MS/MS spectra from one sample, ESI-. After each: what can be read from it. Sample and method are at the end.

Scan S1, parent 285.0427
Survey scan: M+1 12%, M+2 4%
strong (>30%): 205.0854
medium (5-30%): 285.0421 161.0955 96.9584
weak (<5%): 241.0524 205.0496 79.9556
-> Ion formula C12H13O6S-; adduct and structure open. Class: Organic sulfuric acids and derivatives. Estimated probability 1.00. Retention 1.2 min. Energy setting: 30.
Fragment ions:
- m/z 285.0421 precursor
- m/z 205.0854 C12H13O3- (SO3 lost)
- m/z 161.0955 C11H13O-
- m/z 96.9584 HO4S-

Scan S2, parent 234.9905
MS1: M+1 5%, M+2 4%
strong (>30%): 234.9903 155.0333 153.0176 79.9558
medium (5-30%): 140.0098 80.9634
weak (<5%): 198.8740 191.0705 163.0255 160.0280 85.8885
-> Ion formula C7H7O7S-; adduct and structure open. Class: Organic sulfuric acids and derivatives. Estimated probability 1.00. Retention 1.2 min. Energy setting: 30.
Fragment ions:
- m/z 234.9903 precursor
- m/z 155.0333 C7H7O4- (SO3 lost)
- m/z 153.0176 C7H5O4- (H2O3S lost)
- m/z 80.9634 HO3S-

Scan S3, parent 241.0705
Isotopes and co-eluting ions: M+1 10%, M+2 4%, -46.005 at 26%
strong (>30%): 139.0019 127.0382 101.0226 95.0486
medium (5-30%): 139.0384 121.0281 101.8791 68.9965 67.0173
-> Ion formula C11H13O6-; adduct and structure open. Class: Prenol lipids. Estimated probability 1.00. Retention 1.3 min. Energy setting: 30.
Fragment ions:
- m/z 139.0384 C7H7O3-
- m/z 127.0382 C6H7O3-
- m/z 121.0281 C7H5O2-
- m/z 101.0226 C4H5O3-
- m/z 95.0486 C6H7O-
- m/z 68.9965 C3HO2-
- m/z 67.0173 C4H3O-

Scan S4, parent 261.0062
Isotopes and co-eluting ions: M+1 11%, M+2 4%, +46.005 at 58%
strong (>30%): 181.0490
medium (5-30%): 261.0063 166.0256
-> Ion C9H9O7S-, likely [M-H]- of C9H10O7S; structure open. Estimated probability 0.90. Retention 1.3 min. Energy setting: 30.
Chance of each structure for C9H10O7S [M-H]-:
- 7% (2-acetyl-4-hydroxy-5-methoxyphenyl) hydrogen sulfate, COc1cc(OS(=O)(=O)O)c(C(C)=O)cc1O
- 5% (2-acetyl-3-hydroxy-5-methoxyphenyl) hydrogen sulfate, COc1cc(O)c(C(C)=O)c(OS(=O)(=O)O)c1
- 88% none of these
Fragment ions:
- m/z 261.0063 precursor
- m/z 181.0490 C9H9O4- (SO3 lost)

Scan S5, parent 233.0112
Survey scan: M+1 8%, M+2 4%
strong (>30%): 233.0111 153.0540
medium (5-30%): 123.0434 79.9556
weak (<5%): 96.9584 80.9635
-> Ion C8H9O6S-, likely [M-H]- of C8H10O6S; structure open. Class: Organic sulfuric acids and derivatives. Estimated probability 0.99. Retention 1.3 min. Energy setting: 30.
Chance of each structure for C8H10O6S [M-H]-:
- 9% Hydroxy Tyrosol 4-Sulfate, O=S(=O)(O)Oc1ccc(CCO)cc1O
- 6% Hydroxytyrosol 3'-sulfate, O=S(=O)(O)Oc1cc(CCO)ccc1O
- 85% none of these
Fragment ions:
- m/z 233.0111 precursor
- m/z 153.0540 C8H9O3- (SO3 lost)
- m/z 123.0434 C7H7O2-
- m/z 80.9635 HO3S-

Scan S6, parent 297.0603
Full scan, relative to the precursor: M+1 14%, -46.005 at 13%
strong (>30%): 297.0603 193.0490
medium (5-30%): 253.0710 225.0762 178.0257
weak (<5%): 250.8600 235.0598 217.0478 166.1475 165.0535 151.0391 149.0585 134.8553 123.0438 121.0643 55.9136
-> Ion formula C13H13O8-; adduct and structure open. Estimated probability 0.98. Retention 1.3 min. Energy setting: 30.
Fragment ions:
- m/z 297.0603 precursor
- m/z 253.0710 C12H13O6- (CO2 lost)
- m/z 235.0598 C12H11O5- (CH2O3 lost)
- m/z 225.0762 C11H13O5- (C2O3 lost)
- m/z 217.0478 C12H9O4- (CH4O4 lost)
- m/z 193.0490 C10H9O4-
- m/z 165.0535 C9H9O3-
- m/z 151.0391 C8H7O3-
- m/z 149.0585 C9H9O2-
- m/z 123.0438 C7H7O2-
- m/z 121.0643 C8H9O-

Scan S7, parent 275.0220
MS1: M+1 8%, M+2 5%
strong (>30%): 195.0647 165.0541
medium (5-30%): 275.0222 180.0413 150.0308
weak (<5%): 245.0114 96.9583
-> Ion C10H11O7S-, likely [M-H]- of C10H12O7S; structure open. Estimated probability 1.00. Retention 1.3 min. Energy setting: 30.
Chance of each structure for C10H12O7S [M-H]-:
- 17% COc1cc(C(=O)CCO)ccc1OS(=O)(=O)O (in silico)
- 83% none of these
Fragment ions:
- m/z 275.0222 precursor
- m/z 195.0647 C10H11O4- (SO3 lost)
- m/z 165.0541 C9H9O3-

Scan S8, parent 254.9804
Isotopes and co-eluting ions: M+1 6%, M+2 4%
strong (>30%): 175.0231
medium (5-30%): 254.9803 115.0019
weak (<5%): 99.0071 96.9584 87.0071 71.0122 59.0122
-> Ion C6H7O9S-, likely [M-H]- of C6H8O9S; structure open. Estimated probability 0.99. Retention 1.3 min. Energy setting: 30.
Chance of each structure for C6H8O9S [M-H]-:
- 24% ascorbic acid 2-sulfate, O=C1OC(C(O)CO)C(O)=C1OS(=O)(=O)O
- 8% Ascorbic acid 3-sulfate, O=C1OC(C(O)CO)C(OS(=O)(=O)O)=C1O
- 68% none of these
Fragment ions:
- m/z 254.9803 precursor
- m/z 175.0231 C6H7O6- (SO3 lost)
- m/z 115.0019 C4H3O4-
- m/z 71.0122 C3H3O2-

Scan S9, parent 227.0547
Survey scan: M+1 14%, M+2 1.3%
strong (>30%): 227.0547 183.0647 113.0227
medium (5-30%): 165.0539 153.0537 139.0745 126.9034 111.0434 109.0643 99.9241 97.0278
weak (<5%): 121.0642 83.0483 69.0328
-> Ion formula C10H11O6-; adduct and structure open. Estimated probability 0.98. Retention 1.3 min. Energy setting: 30.
Fragment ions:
- m/z 227.0547 precursor
- m/z 183.0647 C9H11O4- (CO2 lost)
- m/z 165.0539 C9H9O3- (CH2O3 lost)
- m/z 153.0537 C8H9O3- (C2H2O3 lost)
- m/z 139.0745 C8H11O2- (C2O4 lost)
- m/z 113.0227 C5H5O3-
- m/z 111.0434 C6H7O2-
- m/z 109.0643 C7H9O-
- m/z 97.0278 C5H5O2-
- m/z 69.0328 C4H5O-

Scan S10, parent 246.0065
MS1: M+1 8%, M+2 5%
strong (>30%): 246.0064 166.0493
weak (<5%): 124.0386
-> Ion C8H8NO6S-, likely [M-H]- of C8H9NO6S; structure open. Class: Organic sulfuric acids and derivatives. Estimated probability 1.00. Retention 1.4 min. Energy setting: 30.
Fragment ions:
- m/z 246.0064 precursor
- m/z 166.0493 C8H8NO3- (SO3 lost)

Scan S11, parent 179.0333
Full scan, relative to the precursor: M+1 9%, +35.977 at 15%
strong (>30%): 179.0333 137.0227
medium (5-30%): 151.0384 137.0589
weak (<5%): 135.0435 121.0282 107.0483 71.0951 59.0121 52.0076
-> Ion C9H7O4-, likely [M-H]- of C9H8O4; structure open. Estimated probability 0.99. Retention 1.4 min. Energy setting: 30.
Fragment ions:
- m/z 179.0333 precursor
- m/z 151.0384 C8H7O3- (CO lost)
- m/z 137.0227 C7H5O3- (C2H2O lost)
- m/z 135.0435 C8H7O2- (CO2 lost)
- m/z 121.0282 C7H5O2- (C2H2O2 lost)
- m/z 59.0121 C2H3O2-

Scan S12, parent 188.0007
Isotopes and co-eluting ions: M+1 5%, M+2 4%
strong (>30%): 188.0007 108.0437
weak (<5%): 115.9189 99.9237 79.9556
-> Ion C6H6NO4S-, likely [M-H]- of C6H7NO4S; structure open. Estimated probability 1.00. Retention 1.4 min. Energy setting: 30.
Chance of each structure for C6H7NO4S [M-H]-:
- 6% (3-aminophenyl) hydrogen sulfate, Nc1cccc(OS(=O)(=O)O)c1
- 4% Cc1ccc(OS(=O)(=O)O)cn1 (in silico)
- 4% 4-aminophenyl hydrogen sulfate, Nc1ccc(OS(=O)(=O)O)cc1
- 86% none of these
Fragment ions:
- m/z 188.0007 precursor
- m/z 108.0437 C6H6NO- (SO3 lost)

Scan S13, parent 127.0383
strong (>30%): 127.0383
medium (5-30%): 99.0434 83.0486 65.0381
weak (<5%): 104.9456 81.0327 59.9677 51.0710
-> Ion formula C6H7O3-; adduct and structure open. Estimated probability 1.00. Retention 1.4 min. Energy setting: 30.
Fragment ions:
- m/z 127.0383 precursor
- m/z 99.0434 C5H7O2- (CO lost)
- m/z 83.0486 C5H7O- (CO2 lost)
- m/z 81.0327 C5H5O- (CH2O2 lost)
- m/z 65.0381 C5H5- (CH2O3 lost)

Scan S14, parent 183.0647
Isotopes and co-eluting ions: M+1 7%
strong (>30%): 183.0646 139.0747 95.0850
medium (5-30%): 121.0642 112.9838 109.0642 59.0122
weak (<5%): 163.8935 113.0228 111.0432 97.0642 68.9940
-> Ion formula C9H11O4-; adduct and structure open. Estimated probability 1.00. Retention 1.4 min. Energy setting: 30.
Fragment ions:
- m/z 183.0646 precursor
- m/z 139.0747 C8H11O2- (CO2 lost)
- m/z 121.0642 C8H9O- (CH2O3 lost)
- m/z 113.0228 C5H5O3- (C4H6O lost)
- m/z 111.0432 C6H7O2- (C3H4O2 lost)
- m/z 109.0642 C7H9O- (C2H2O3 lost)
- m/z 95.0850 C7H11- (C2O4 lost)
- m/z 59.0122 C2H3O2-

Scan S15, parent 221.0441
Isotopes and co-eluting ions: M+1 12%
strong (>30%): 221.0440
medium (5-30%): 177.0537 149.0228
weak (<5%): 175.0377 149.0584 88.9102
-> Ion formula C11H9O5-; adduct and structure open. Estimated probability 0.99. Retention 1.4 min. Energy setting: 30.
Fragment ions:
- m/z 221.0440 precursor
- m/z 177.0537 C10H9O3- (CO2 lost)
- m/z 175.0377 C10H7O3- (CH2O2 lost)
- m/z 149.0584 C9H9O2- (C2O3 lost)
- m/z 149.0228 C8H5O3- (C3H4O2 lost)

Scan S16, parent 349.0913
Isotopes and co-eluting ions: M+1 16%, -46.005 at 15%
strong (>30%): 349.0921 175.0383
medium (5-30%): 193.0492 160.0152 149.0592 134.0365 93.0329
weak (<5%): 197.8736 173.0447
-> Ion formula C17H17O8-; adduct and structure open. Class: Cinnamic acids and derivatives. Estimated probability 1.00. Retention 1.4 min. Energy setting: 30.
Fragment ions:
- m/z 349.0921 precursor
- m/z 193.0492 C10H9O4-
- m/z 175.0383 C10H7O3-
- m/z 149.0592 C9H9O2-
- m/z 93.0329 C6H5O-

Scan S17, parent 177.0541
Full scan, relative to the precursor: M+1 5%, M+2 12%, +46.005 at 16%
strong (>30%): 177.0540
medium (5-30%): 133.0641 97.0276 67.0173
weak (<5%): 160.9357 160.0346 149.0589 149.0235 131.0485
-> Ion formula C10H9O3-; adduct and structure open. Possibly formed in the source. Estimated probability 0.91. Retention 1.4 min. Energy setting: 30.
Fragment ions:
- m/z 177.0540 precursor
- m/z 149.0589 C9H9O2- (CO lost)
- m/z 149.0235 C8H5O3- (C2H4 lost)
- m/z 133.0641 C9H9O- (CO2 lost)
- m/z 131.0485 C9H7O- (CH2O2 lost)
- m/z 97.0276 C5H5O2- (C5H4O lost)
- m/z 67.0173 C4H3O-

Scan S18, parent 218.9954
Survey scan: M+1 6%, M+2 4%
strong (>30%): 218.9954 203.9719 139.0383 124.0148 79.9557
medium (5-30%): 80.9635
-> Ion C7H7O6S-, likely [M-H]- of C7H8O6S; structure open. Class: Organic sulfuric acids and derivatives. Estimated probability 1.00. Retention 1.4 min. Energy setting: 30.
Chance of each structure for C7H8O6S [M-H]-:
- 13% COc1cc(OS(=O)(=O)O)ccc1O (in silico)
- 9% (4-hydroxy-2-methoxyphenyl) hydrogen sulfate, COc1cc(O)ccc1OS(=O)(=O)O
- 6% 2-methylpyrogallol sulfate, COc1c(O)cccc1OS(=O)(=O)O
- 72% none of these
Fragment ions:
- m/z 218.9954 precursor
- m/z 139.0383 C7H7O3- (SO3 lost)
- m/z 80.9635 HO3S-

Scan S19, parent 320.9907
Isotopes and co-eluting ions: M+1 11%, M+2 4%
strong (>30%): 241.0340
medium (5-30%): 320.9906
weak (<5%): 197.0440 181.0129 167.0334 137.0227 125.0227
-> Ion C10H9O10S-, likely [M-H]- of C10H10O10S; structure open. Estimated probability 0.99. Retention 1.4 min. Energy setting: 30.
Fragment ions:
- m/z 320.9906 precursor
- m/z 241.0340 C10H9O7- (SO3 lost)

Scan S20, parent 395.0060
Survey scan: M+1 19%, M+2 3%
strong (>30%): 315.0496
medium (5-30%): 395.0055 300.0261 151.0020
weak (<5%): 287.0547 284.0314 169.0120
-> Ion C16H11O10S-, likely [M-H]- of C16H12O10S; structure open. Class: Flavonoids. Estimated probability 0.99. Retention 1.4 min. Energy setting: 30.
Chance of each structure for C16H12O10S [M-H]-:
- 18% Persicarin, COc1cc(-c2oc3cc(O)cc(O)c3c(=O)c2OS(=O)(=O)O)ccc1O
- 7% COc1cc(-c2oc3cc(O)cc(OS(=O)(=O)O)c3c(=O)c2O)ccc1O
- 3% Tamarixetin 3-O-sulfate, COc1ccc(-c2oc3cc(O)cc(O)c3c(=O)c2OS(=O)(=O)O)cc1O
- 72% none of these
Fragment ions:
- m/z 395.0055 precursor
- m/z 315.0496 C16H11O7- (SO3 lost)
- m/z 287.0547 C15H11O6-

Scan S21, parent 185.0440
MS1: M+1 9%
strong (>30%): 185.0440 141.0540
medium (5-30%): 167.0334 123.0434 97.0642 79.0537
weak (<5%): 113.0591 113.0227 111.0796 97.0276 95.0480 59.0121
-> Ion C8H9O5-, likely [M-H]- of C8H10O5; structure open. Estimated probability 0.99. Retention 1.4 min. Energy setting: 30.
Chance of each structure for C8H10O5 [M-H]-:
- 14% Endothall, O=C(O)C1C2CCC(O2)C1C(=O)O
- 10% 3-(2-hydroxy-4-methyl-5-oxo-2H-furan-3-yl)propanoic acid, CC1=C(CCC(=O)O)C(O)OC1=O
- 4% O=C(O)C1=CC(O)CC(C(=O)O)C1 (in silico)
- 72% none of these
Fragment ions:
- m/z 185.0440 precursor
- m/z 167.0334 C8H7O4- (H2O lost)
- m/z 141.0540 C7H9O3- (CO2 lost)
- m/z 123.0434 C7H7O2- (CH2O3 lost)
- m/z 113.0591 C6H9O2- (C2O3 lost)
- m/z 97.0642 C6H9O- (C2O4 lost)
- m/z 97.0276 C5H5O2- (C3H4O3 lost)
- m/z 79.0537 C6H7-

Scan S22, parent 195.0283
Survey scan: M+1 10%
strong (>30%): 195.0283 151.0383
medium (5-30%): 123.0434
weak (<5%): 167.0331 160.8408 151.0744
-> Ion C9H7O5-, likely [M-H]- of C9H8O5; structure open. Class: Benzene and substituted derivatives. Estimated probability 0.91. Retention 1.4 min. Energy setting: 30.
Fragment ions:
- m/z 195.0283 precursor
- m/z 151.0383 C8H7O3- (CO2 lost)
- m/z 123.0434 C7H7O2- (C2O3 lost)

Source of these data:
Sample origin: Homo sapiens
Mass spectrometer: Thermo Q Exactive Plus Orbitrap
Method: HILIC, negative mode
Material: jejunum lumen supernatant
Time: time point 8
This injection: factor: Time point 8
Title: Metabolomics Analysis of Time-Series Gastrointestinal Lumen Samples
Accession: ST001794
